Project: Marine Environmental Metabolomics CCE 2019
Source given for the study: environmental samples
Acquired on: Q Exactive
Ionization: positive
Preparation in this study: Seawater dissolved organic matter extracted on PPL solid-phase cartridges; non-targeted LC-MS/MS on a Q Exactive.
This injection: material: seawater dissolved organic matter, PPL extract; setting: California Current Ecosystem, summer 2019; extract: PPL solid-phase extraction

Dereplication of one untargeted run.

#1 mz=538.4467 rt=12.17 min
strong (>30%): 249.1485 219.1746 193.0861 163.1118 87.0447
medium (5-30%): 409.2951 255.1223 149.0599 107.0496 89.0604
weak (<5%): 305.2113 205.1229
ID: Ion formula C32H60NO5+; adduct and structure open. Class: Fatty Acyls. Estimated probability 0.99.
Peak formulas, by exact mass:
- 409.2951 C24H41O5+
- 249.1485 C15H21O3+
- 219.1746 C15H23O+
- 205.1229 C13H17O2+
- 193.0861 C11H13O3+
- 163.1118 C11H15O+
- 149.0599 C9H9O2+
- 107.0496 C7H7O+
- 87.0447 C4H7O2+

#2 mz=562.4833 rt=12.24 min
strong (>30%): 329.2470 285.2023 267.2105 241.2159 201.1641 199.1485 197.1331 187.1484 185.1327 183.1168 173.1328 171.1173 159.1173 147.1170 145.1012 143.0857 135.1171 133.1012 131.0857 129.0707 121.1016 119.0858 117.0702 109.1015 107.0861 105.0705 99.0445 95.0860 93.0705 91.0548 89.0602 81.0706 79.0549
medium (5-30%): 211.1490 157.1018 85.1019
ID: C35H64NO4+; most likely C35H60O4 as [M+NH4]+. No structure assigned. Estimated probability 0.93.
Peak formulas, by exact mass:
- 211.1490 C16H19+
- 201.1641 C15H21+
- 199.1485 C15H19+
- 197.1331 C15H17+
- 187.1484 C14H19+
- 185.1327 C14H17+
- 183.1168 C14H15+
- 173.1328 C13H17+
- 171.1173 C13H15+
- 159.1173 C12H15+
- 157.1018 C12H13+
- 147.1170 C11H15+
- 145.1012 C11H13+
- 143.0857 C11H11+
- 135.1171 C10H15+
- 133.1012 C10H13+
- 131.0857 C10H11+
- 129.0707 C10H9+
- 121.1016 C9H13+
- 119.0858 C9H11+
- 117.0702 C9H9+
- 109.1015 C8H13+
- 107.0861 C8H11+
- 105.0705 C8H9+
- 99.0445 C5H7O2+
- 95.0860 C7H11+
- 93.0705 C7H9+
- 91.0548 C7H7+
- 85.1019 C6H13+
- 81.0706 C6H9+
- 79.0549 C6H7+

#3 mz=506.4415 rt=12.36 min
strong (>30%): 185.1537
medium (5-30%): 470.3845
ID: Level 4: C28H60NO6+.
Peak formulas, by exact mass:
- 185.1537 C11H21O2+

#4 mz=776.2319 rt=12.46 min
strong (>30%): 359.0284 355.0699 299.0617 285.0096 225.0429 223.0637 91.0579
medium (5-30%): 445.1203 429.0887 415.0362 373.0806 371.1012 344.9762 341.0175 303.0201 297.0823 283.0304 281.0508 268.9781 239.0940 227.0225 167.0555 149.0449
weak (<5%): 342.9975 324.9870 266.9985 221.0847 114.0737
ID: Unassigned.

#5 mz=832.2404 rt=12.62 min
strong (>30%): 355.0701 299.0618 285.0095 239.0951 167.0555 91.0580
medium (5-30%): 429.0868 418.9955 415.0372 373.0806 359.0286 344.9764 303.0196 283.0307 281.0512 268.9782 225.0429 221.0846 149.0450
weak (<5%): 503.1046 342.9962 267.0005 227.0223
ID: No annotation.

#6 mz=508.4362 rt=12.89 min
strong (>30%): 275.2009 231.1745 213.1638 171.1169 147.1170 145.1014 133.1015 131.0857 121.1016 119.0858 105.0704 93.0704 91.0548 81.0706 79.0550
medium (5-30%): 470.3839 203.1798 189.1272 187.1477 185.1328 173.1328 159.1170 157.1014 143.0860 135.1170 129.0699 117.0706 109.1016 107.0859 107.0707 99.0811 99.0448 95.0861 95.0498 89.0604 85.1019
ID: C31H58NO4+; most likely C31H54O4 as [M+NH4]+. No structure assigned. Estimated probability 0.96.
Peak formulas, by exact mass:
- 275.2009 C18H27O2+
- 231.1745 C16H23O+
- 213.1638 C16H21+
- 203.1798 C15H23+
- 189.1272 C13H17O+
- 185.1328 C14H17+
- 173.1328 C13H17+
- 171.1169 C13H15+
- 159.1170 C12H15+
- 157.1014 C12H13+
- 147.1170 C11H15+
- 145.1014 C11H13+
- 143.0860 C11H11+
- 135.1170 C10H15+
- 133.1015 C10H13+
- 131.0857 C10H11+
- 129.0699 C10H9+
- 121.1016 C9H13+
- 119.0858 C9H11+
- 117.0706 C9H9+
- 109.1016 C8H13+
- 107.0859 C8H11+
- 107.0707 C4H11O3+
- 105.0704 C8H9+
- 99.0811 C6H11O+
- 99.0448 C5H7O2+
- 95.0861 C7H11+
- 95.0498 C6H7O+
- 93.0704 C7H9+
- 91.0548 C7H7+
- 85.1019 C6H13+
- 81.0706 C6H9+
- 79.0550 C6H7+
